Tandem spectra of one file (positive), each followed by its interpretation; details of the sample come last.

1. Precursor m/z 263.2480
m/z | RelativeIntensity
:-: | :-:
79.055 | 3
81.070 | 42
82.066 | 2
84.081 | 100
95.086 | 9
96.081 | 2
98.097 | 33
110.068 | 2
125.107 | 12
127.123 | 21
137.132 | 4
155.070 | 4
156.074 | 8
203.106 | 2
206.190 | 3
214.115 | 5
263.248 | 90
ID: Ion formula C17H31N2+; adduct and structure open. Observed at 389 s.
Peaks: 81.070 C6H9+; 84.081 C5H10N+; 95.086 C7H11+; 98.097 C6H12N+; 125.107 C7H13N2+; 127.123 C7H15N2+; 137.132 C10H17+; 263.248 C17H31N2+ precursor

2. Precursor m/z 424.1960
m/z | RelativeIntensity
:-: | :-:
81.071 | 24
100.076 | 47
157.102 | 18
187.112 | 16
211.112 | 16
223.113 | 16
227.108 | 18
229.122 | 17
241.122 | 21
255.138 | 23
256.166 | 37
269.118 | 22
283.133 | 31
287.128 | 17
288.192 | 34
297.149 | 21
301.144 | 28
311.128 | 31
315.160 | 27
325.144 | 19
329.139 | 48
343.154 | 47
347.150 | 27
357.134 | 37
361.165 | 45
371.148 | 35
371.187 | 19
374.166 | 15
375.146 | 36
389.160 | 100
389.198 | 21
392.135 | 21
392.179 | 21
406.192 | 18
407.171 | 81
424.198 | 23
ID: Ion formula C21H30NO8+; adduct and structure open. Observed at 372 s.
Peaks: 81.071 C6H9+; 157.102 C12H13+; 187.112 C13H15O+; 211.112 C15H15O+; 223.113 C16H15O+; 227.108 C15H15O2+; 229.122 C15H17O2+; 241.122 C16H17O2+; 255.138 C17H19O2+; 283.133 C18H19O3+; 287.128 C17H19O4+; 297.149 C19H21O3+; 301.144 C18H21O4+; 311.128 C19H19O4+; 315.160 C19H23O4+; 325.144 C20H21O4+ loss of CH9NO4; 329.139 C19H21O5+ loss of C2H9NO3; 343.154 C20H23O5+ loss of CH7NO3; 347.150 C19H23O6+ loss of C2H7NO2; 357.134 C20H21O6+ loss of CH9NO2; 361.165 C20H25O6+ loss of CH5NO2; 375.146 C20H23O7+ loss of CH7NO; 389.160 C21H25O7+ loss of H2O + NH3; 407.171 C21H27O8+ loss of NH3; 424.198 C21H30NO8+ precursor

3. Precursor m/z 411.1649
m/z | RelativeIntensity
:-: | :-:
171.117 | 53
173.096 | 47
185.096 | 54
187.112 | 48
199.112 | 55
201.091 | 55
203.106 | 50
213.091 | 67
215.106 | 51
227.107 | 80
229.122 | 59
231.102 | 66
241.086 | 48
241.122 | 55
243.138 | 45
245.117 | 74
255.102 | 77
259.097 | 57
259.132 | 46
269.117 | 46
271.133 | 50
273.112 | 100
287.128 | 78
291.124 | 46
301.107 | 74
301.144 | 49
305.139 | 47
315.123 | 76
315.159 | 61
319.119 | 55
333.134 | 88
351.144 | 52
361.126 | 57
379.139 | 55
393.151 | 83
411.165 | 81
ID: Ion C20H27O9+, likely [M+H]+ of C20H26O9; structure open. Observed at 378 s.
Peaks: 171.117 C13H15+; 173.096 C12H13O+; 185.096 C13H13O+; 187.112 C13H15O+; 199.112 C14H15O+; 201.091 C13H13O2+; 213.091 C14H13O2+; 215.106 C14H15O2+; 227.107 C15H15O2+; 229.122 C15H17O2+; 231.102 C14H15O3+; 243.138 C16H19O2+; 259.097 C15H15O4+; 269.117 C17H17O3+; 271.133 C17H19O3+; 273.112 C16H17O4+; 287.128 C17H19O4+; 291.124 C16H19O5+; 301.107 C17H17O5+; 301.144 C18H21O4+; 305.139 C17H21O5+; 315.123 C18H19O5+ loss of C2H8O4; 315.159 C19H23O4+ loss of CH4O5; 319.119 C17H19O6+ loss of C3H8O3; 333.134 C18H21O6+ loss of C2H6O3; 351.144 C18H23O7+ loss of C2H4O2; 379.139 C19H23O8+ loss of CH4O; 411.165 C20H27O9+ precursor

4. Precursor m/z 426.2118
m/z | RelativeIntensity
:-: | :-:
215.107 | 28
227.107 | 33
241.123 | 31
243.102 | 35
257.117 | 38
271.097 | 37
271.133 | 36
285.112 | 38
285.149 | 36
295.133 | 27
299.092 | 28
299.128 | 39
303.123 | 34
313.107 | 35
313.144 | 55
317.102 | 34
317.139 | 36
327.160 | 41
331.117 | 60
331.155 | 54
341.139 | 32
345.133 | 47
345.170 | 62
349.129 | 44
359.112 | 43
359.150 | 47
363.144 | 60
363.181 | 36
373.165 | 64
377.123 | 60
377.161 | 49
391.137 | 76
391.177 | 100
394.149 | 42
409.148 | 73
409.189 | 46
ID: Ion C21H32NO8+, likely [M+NH4]+ of C21H28O8; structure open. Observed at 360 s.
Peaks: 215.107 C14H15O2+; 227.107 C15H15O2+; 285.149 C18H21O3+; 295.133 C19H19O3+; 299.128 C18H19O4+; 313.107 C18H17O5+; 313.144 C19H21O4+; 317.139 C18H21O5+; 327.160 C20H23O4+ loss of CH9NO4; 331.117 C18H19O6+ loss of C3H13NO2; 331.155 C19H23O5+ loss of C2H9NO3; 341.139 C20H21O5+ loss of CH11NO3; 345.133 C19H21O6+ loss of C2H11NO2; 345.170 C20H25O5+ loss of CH7NO3; 349.129 C18H21O7+ loss of C3H11NO; 359.150 C20H23O6+ loss of CH9NO2; 363.144 C19H23O7+ loss of C2H9NO; 363.181 C20H27O6+ loss of CH5NO2; 373.165 C21H25O6+ loss of 2 H2O + NH3; 377.161 C20H25O7+ loss of CH7NO; 391.177 C21H27O7+ loss of H2O + NH3

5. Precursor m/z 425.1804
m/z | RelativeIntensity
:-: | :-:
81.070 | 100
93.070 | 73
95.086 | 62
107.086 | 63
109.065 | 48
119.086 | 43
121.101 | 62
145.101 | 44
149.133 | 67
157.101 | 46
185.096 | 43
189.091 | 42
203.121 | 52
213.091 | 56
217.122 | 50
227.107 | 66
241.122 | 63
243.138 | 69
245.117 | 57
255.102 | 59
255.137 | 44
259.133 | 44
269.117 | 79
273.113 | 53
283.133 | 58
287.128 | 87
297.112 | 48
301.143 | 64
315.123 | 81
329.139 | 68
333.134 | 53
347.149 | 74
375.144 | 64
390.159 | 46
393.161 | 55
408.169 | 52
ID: Ion formula C21H29O9+; adduct and structure open. Observed at 385 s.
Peaks: 81.070 C6H9+; 93.070 C7H9+; 95.086 C7H11+; 107.086 C8H11+; 109.065 C7H9O+; 119.086 C9H11+; 121.101 C9H13+; 145.101 C11H13+; 149.133 C11H17+; 157.101 C12H13+; 185.096 C13H13O+; 189.091 C12H13O2+; 213.091 C14H13O2+; 227.107 C15H15O2+; 241.122 C16H17O2+; 259.133 C16H19O3+; 273.113 C16H17O4+; 283.133 C18H19O3+; 287.128 C17H19O4+; 297.112 C18H17O4+; 301.143 C18H21O4+; 315.123 C18H19O5+; 329.139 C19H21O5+ loss of C2H8O4; 333.134 C18H21O6+ loss of C3H8O3; 347.149 C19H23O6+ loss of C2H6O3; 375.144 C20H23O7+ loss of CH6O2

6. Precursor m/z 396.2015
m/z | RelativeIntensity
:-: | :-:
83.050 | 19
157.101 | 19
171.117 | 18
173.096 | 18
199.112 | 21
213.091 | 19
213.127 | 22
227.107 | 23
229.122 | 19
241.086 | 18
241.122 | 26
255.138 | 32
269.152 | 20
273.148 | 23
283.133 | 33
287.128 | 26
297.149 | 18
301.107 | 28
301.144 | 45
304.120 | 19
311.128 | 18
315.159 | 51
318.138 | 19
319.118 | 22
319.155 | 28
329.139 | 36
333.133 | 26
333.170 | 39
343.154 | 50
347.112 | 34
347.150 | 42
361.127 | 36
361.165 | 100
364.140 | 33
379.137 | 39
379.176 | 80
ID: Ion C20H30NO7+, likely [M+NH4]+ of C20H26O7; structure open. Observed at 393 s.
Peaks: 83.050 C5H7O+; 157.101 C12H13+; 171.117 C13H15+; 173.096 C12H13O+; 199.112 C14H15O+; 213.127 C15H17O+; 255.138 C17H19O2+; 283.133 C18H19O3+; 287.128 C17H19O4+; 297.149 C19H21O3+ loss of CH9NO4; 301.107 C17H17O5+ loss of C3H13NO2; 301.144 C18H21O4+ loss of C2H9NO3; 311.128 C19H19O4+ loss of CH11NO3; 315.159 C19H23O4+ loss of CH7NO3; 319.118 C17H19O6+ loss of C3H11NO; 319.155 C18H23O5+ loss of C2H7NO2; 329.139 C19H21O5+ loss of CH9NO2; 333.133 C18H21O6+ loss of C2H9NO; 333.170 C19H25O5+ loss of CH5NO2; 343.154 C20H23O5+ loss of 2 H2O + NH3; 347.150 C19H23O6+ loss of CH7NO; 361.165 C20H25O6+ loss of H2O + NH3; 379.176 C20H27O7+ loss of NH3

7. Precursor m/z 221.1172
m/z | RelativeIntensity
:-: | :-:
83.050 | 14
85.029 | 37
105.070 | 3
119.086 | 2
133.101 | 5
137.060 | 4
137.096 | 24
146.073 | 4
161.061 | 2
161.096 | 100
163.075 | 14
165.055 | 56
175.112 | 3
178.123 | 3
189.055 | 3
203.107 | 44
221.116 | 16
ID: Ion formula C13H17O3+; adduct and structure open. Observed at 394 s.
Peaks: 83.050 C5H7O+; 85.029 C4H5O2+; 133.101 C10H13+ loss of C3H4O3; 137.096 C9H13O+ loss of C4H4O2; 161.096 C11H13O+ loss of C2H4O2; 163.075 C10H11O2+ loss of C3H6O; 165.055 C9H9O3+ loss of C4H8; 203.107 C13H15O2+ loss of H2O; 221.116 C13H17O3+ precursor

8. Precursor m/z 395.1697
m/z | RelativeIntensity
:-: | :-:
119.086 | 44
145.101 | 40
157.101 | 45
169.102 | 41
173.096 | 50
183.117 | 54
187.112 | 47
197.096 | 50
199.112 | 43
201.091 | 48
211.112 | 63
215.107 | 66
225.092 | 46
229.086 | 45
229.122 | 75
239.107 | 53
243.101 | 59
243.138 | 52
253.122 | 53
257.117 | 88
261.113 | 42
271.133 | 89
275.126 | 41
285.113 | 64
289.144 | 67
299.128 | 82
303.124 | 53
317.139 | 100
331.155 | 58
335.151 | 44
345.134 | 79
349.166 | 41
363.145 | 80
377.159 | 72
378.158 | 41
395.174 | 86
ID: Ion formula C20H27O8+; adduct and structure open. Observed at 388 s.
Peaks: 119.086 C9H11+; 145.101 C11H13+; 157.101 C12H13+; 169.102 C13H13+; 173.096 C12H13O+; 183.117 C14H15+; 187.112 C13H15O+; 197.096 C14H13O+; 199.112 C14H15O+; 201.091 C13H13O2+; 211.112 C15H15O+; 215.107 C14H15O2+; 229.086 C14H13O3+; 229.122 C15H17O2+; 243.138 C16H19O2+; 253.122 C17H17O2+; 257.117 C16H17O3+; 261.113 C15H17O4+; 271.133 C17H19O3+; 285.113 C17H17O4+; 289.144 C17H21O4+; 299.128 C18H19O4+ loss of C2H8O4; 303.124 C17H19O5+ loss of C3H8O3; 317.139 C18H21O5+ loss of C2H6O3; 331.155 C19H23O5+ loss of CH2O2 + H2O; 335.151 C18H23O6+ loss of C2H4O2; 345.134 C19H21O6+ loss of CH6O2; 349.166 C19H25O6+ loss of CH2O2; 363.145 C19H23O7+ loss of CH4O; 395.174 C20H27O8+ precursor

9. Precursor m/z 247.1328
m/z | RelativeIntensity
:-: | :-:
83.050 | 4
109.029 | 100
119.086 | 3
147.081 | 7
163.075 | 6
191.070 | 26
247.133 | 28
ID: Ion formula C15H19O3+; adduct and structure open. Observed at 393 s.
Peaks: 109.029 C6H5O2+; 147.081 C10H11O+; 163.075 C10H11O2+ loss of C5H8O; 191.070 C11H11O3+ loss of C4H8; 247.133 C15H19O3+ precursor

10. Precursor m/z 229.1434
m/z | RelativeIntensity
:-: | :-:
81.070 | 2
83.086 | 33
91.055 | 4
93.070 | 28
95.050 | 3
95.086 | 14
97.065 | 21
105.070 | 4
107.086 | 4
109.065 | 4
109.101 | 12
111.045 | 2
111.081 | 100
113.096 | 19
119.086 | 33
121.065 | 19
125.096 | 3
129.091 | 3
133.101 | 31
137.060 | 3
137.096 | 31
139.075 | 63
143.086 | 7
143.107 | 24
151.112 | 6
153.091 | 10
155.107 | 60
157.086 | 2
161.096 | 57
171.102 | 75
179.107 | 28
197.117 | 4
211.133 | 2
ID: Ion C12H21O4+, likely [M+H]+ of C12H20O4; structure open. Observed at 386 s.
Peaks: 83.086 C6H11+; 93.070 C7H9+; 95.086 C7H11+; 97.065 C6H9O+; 105.070 C8H9+; 109.101 C8H13+; 111.081 C7H11O+; 113.096 C7H13O+; 119.086 C9H11+; 121.065 C8H9O+; 133.101 C10H13+ loss of C2H8O4; 137.096 C9H13O+ loss of C3H8O3; 139.075 C8H11O2+ loss of C4H10O2; 143.086 C11H11+ loss of CH10O4; 143.107 C8H15O2+ loss of C4H6O2; 151.112 C10H15O+ loss of C2H6O3; 153.091 C9H13O2+ loss of C3H8O2; 155.107 C9H15O2+ loss of C3H6O2; 161.096 C11H13O+ loss of CH8O3; 171.102 C9H15O3+ loss of C3H6O; 179.107 C11H15O2+ loss of CH6O2; 197.117 C11H17O3+ loss of CH4O

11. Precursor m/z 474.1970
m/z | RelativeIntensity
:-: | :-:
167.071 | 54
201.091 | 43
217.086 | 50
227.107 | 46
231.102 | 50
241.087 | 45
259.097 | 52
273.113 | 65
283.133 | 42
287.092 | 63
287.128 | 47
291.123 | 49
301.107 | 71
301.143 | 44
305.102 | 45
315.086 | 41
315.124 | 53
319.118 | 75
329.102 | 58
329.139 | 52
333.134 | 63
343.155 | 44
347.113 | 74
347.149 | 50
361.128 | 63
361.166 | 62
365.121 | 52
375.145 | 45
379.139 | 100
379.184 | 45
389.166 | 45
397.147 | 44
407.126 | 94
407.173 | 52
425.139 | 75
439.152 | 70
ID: Ion formula C21H32NO11+; adduct and structure open. Observed at 383 s.
Peaks: 167.071 C9H11O3+; 201.091 C13H13O2+; 217.086 C13H13O3+; 227.107 C15H15O2+; 231.102 C14H15O3+; 241.087 C15H13O3+; 259.097 C15H15O4+; 283.133 C18H19O3+; 291.123 C16H19O5+; 301.143 C18H21O4+; 315.124 C18H19O5+; 329.102 C18H17O6+; 329.139 C19H21O5+; 333.134 C18H21O6+; 343.155 C20H23O5+; 347.113 C18H19O7+; 347.149 C19H23O6+; 361.128 C19H21O7+; 361.166 C20H25O6+; 375.145 C20H23O7+ loss of CH9NO4; 379.139 C19H23O8+ loss of C2H9NO3

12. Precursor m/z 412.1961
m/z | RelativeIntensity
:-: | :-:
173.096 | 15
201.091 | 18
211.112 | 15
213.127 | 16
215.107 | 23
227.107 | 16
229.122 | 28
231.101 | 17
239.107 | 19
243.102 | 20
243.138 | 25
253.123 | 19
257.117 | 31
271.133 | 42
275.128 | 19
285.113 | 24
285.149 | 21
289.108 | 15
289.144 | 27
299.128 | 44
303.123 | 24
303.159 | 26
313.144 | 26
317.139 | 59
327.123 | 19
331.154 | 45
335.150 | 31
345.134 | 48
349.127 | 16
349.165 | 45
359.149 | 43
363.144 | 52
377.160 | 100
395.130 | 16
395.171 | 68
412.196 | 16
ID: Ion C20H30NO8+, likely [M+NH4]+ of C20H26O8; structure open. Observed at 382 s.
Peaks: 173.096 C12H13O+; 201.091 C13H13O2+; 211.112 C15H15O+; 213.127 C15H17O+; 215.107 C14H15O2+; 229.122 C15H17O2+; 253.123 C17H17O2+; 271.133 C17H19O3+; 275.128 C16H19O4+; 285.113 C17H17O4+; 285.149 C18H21O3+; 289.144 C17H21O4+; 299.128 C18H19O4+; 303.123 C17H19O5+; 303.159 C18H23O4+; 313.144 C19H21O4+ loss of CH9NO4; 317.139 C18H21O5+ loss of C2H9NO3; 327.123 C19H19O5+ loss of CH11NO3; 331.154 C19H23O5+ loss of CH7NO3; 335.150 C18H23O6+ loss of C2H7NO2; 345.134 C19H21O6+ loss of CH9NO2; 349.165 C19H25O6+ loss of CH5NO2; 359.149 C20H23O6+ loss of 2 H2O + NH3; 363.144 C19H23O7+ loss of CH7NO; 377.160 C20H25O7+ loss of H2O + NH3; 395.171 C20H27O8+ loss of NH3; 412.196 C20H30NO8+ precursor

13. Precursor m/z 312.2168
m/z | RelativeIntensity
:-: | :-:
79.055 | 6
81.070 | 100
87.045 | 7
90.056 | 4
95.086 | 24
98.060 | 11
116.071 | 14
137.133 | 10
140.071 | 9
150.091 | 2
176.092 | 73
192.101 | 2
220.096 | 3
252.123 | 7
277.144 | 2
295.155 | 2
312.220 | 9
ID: Ion C17H30NO4+, likely [M+H]+ of C17H29NO4; structure open. Observed at 368 s.
Peaks: 79.055 C6H7+; 81.070 C6H9+; 87.045 C4H7O2+; 95.086 C7H11+; 98.060 C5H8NO+; 116.071 C5H10NO2+; 137.133 C10H17+; 140.071 C7H10NO2+; 176.092 C7H14NO4+; 312.220 C17H30NO4+ precursor

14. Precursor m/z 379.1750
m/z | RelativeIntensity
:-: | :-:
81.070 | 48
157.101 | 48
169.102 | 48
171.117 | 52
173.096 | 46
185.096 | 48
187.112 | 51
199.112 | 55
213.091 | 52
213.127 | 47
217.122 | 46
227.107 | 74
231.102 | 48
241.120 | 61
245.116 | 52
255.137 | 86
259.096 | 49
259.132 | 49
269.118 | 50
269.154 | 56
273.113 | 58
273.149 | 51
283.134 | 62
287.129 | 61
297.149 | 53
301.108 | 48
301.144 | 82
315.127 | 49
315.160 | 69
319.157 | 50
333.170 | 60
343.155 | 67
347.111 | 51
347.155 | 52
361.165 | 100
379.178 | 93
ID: Ion formula C20H27O7+; adduct and structure open. Observed at 384 s.
Peaks: 81.070 C6H9+; 157.101 C12H13+; 169.102 C13H13+; 171.117 C13H15+; 173.096 C12H13O+; 185.096 C13H13O+; 187.112 C13H15O+; 199.112 C14H15O+; 213.091 C14H13O2+; 213.127 C15H17O+; 217.122 C14H17O2+; 227.107 C15H15O2+; 231.102 C14H15O3+; 269.118 C17H17O3+; 269.154 C18H21O2+; 273.113 C16H17O4+; 273.149 C17H21O3+; 283.134 C18H19O3+ loss of C2H8O4; 287.129 C17H19O4+ loss of C3H8O3; 297.149 C19H21O3+ loss of CH6O4; 301.108 C17H17O5+ loss of C3H10O2; 301.144 C18H21O4+ loss of C2H6O3; 315.160 C19H23O4+ loss of CH2O2 + H2O; 333.170 C19H25O5+ loss of CH2O2; 343.155 C20H23O5+ loss of 2 H2O; 361.165 C20H25O6+ loss of H2O; 379.178 C20H27O7+ precursor

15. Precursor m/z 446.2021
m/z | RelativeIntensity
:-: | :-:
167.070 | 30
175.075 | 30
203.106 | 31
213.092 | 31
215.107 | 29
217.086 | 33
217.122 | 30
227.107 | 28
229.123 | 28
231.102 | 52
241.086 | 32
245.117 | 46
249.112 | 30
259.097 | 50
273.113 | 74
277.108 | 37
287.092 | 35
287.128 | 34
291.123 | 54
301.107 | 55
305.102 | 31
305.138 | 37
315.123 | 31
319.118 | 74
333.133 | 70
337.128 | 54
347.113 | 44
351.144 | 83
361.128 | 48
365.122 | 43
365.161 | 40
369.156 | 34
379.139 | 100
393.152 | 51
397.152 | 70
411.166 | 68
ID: Ion C20H32NO10+, likely [M+NH4]+ of C20H28O10; structure open. Observed at 377 s.
Peaks: 167.070 C9H11O3+; 175.075 C11H11O2+; 213.092 C14H13O2+; 215.107 C14H15O2+; 217.086 C13H13O3+; 217.122 C14H17O2+; 227.107 C15H15O2+; 229.123 C15H17O2+; 231.102 C14H15O3+; 287.128 C17H19O4+; 301.107 C17H17O5+; 305.138 C17H21O5+; 315.123 C18H19O5+; 319.118 C17H19O6+; 333.133 C18H21O6+; 337.128 C17H21O7+; 347.113 C18H19O7+ loss of C2H13NO3; 351.144 C18H23O7+ loss of C2H9NO3; 365.161 C19H25O7+ loss of CH7NO3; 369.156 C18H25O8+ loss of C2H7NO2; 379.139 C19H23O8+ loss of CH9NO2; 397.152 C19H25O9+ loss of CH7NO; 411.166 C20H27O9+ loss of H2O + NH3

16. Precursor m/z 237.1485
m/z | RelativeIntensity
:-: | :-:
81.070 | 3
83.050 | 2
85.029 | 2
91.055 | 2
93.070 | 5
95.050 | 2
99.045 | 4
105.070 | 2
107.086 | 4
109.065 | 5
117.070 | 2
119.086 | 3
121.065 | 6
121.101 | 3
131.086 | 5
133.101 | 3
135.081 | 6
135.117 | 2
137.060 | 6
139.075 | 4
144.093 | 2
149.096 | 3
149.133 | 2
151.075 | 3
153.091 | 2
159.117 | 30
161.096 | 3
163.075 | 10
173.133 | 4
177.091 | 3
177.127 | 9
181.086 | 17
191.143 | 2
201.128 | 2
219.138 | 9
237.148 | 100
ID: Ion C14H21O3+, likely [M+H]+ of C14H20O3; structure open. Observed at 367 s.
Peaks: 81.070 C6H9+; 83.050 C5H7O+; 85.029 C4H5O2+; 91.055 C7H7+; 93.070 C7H9+; 95.050 C6H7O+; 99.045 C5H7O2+; 105.070 C8H9+; 107.086 C8H11+; 109.065 C7H9O+; 117.070 C9H9+; 119.086 C9H11+; 121.065 C8H9O+; 121.101 C9H13+; 131.086 C10H11+; 133.101 C10H13+; 135.081 C9H11O+; 135.117 C10H15+; 137.060 C8H9O2+; 139.075 C8H11O2+ loss of C6H10O; 149.096 C10H13O+ loss of C4H8O2; 149.133 C11H17+ loss of C3H4O3; 151.075 C9H11O2+ loss of C5H10O; 153.091 C9H13O2+ loss of C5H8O; 159.117 C12H15+ loss of C2H6O3; 161.096 C11H13O+ loss of C3H8O2; 163.075 C10H11O2+ loss of C4H10O; 173.133 C13H17+ loss of CH2O2 + H2O; 177.091 C11H13O2+ loss of C3H8O; 177.127 C12H17O+ loss of C2H4O2; 181.086 C10H13O3+ loss of C4H8; 191.143 C13H19O+ loss of CH2O2; 201.128 C14H17O+ loss of 2 H2O; 219.138 C14H19O2+ loss of H2O; 237.148 C14H21O3+ precursor

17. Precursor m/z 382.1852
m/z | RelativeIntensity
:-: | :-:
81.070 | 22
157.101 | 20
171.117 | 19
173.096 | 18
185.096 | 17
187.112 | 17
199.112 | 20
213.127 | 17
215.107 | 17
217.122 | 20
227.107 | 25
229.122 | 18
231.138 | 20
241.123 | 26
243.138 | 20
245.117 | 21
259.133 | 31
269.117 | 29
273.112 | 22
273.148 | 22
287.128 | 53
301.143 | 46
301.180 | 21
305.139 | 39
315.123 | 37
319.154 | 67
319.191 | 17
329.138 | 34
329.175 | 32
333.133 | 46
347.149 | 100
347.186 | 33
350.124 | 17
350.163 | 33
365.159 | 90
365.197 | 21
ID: Ion C19H28NO7+, likely [M+NH4]+ of C19H24O7; structure open. Observed at 394 s.
Peaks: 81.070 C6H9+; 157.101 C12H13+; 171.117 C13H15+; 173.096 C12H13O+; 185.096 C13H13O+; 187.112 C13H15O+; 199.112 C14H15O+; 215.107 C14H15O2+; 217.122 C14H17O2+; 231.138 C15H19O2+; 241.123 C16H17O2+; 243.138 C16H19O2+; 245.117 C15H17O3+; 259.133 C16H19O3+; 269.117 C17H17O3+; 273.112 C16H17O4+; 273.148 C17H21O3+; 287.128 C17H19O4+ loss of C2H9NO3; 301.143 C18H21O4+ loss of CH7NO3; 305.139 C17H21O5+ loss of C2H7NO2; 315.123 C18H19O5+ loss of CH9NO2; 319.154 C18H23O5+ loss of CH5NO2; 333.133 C18H21O6+ loss of CH7NO; 347.149 C19H23O6+ loss of H2O + NH3; 365.159 C19H25O7+ loss of NH3

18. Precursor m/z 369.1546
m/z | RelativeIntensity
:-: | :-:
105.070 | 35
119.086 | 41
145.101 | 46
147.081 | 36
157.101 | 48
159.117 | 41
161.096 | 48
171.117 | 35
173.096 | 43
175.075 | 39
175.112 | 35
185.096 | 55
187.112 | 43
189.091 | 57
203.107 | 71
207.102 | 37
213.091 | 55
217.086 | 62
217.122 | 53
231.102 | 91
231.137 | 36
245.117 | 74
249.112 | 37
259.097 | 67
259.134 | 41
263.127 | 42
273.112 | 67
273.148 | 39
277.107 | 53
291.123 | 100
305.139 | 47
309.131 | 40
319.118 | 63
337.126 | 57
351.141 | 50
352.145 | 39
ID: Ion formula C18H25O8+; adduct and structure open. Observed at 371 s.
Peaks: 105.070 C8H9+; 119.086 C9H11+; 145.101 C11H13+; 147.081 C10H11O+; 157.101 C12H13+; 159.117 C12H15+; 161.096 C11H13O+; 171.117 C13H15+; 173.096 C12H13O+; 175.075 C11H11O2+; 175.112 C12H15O+; 185.096 C13H13O+; 187.112 C13H15O+; 189.091 C12H13O2+; 203.107 C13H15O2+; 207.102 C12H15O3+; 217.086 C13H13O3+; 231.102 C14H15O3+; 245.117 C15H17O3+; 259.097 C15H15O4+; 259.134 C16H19O3+; 273.112 C16H17O4+ loss of C2H8O4; 277.107 C15H17O5+ loss of C3H8O3; 291.123 C16H19O5+ loss of C2H6O3; 305.139 C17H21O5+ loss of CH2O2 + H2O; 319.118 C17H19O6+ loss of CH6O2

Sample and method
Source given for the study: environmental samples
Acquired on: Q Exactive
Preparation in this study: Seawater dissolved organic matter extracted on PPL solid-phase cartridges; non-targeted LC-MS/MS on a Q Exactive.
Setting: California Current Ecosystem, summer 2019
Extract: PPL solid-phase extraction
Material: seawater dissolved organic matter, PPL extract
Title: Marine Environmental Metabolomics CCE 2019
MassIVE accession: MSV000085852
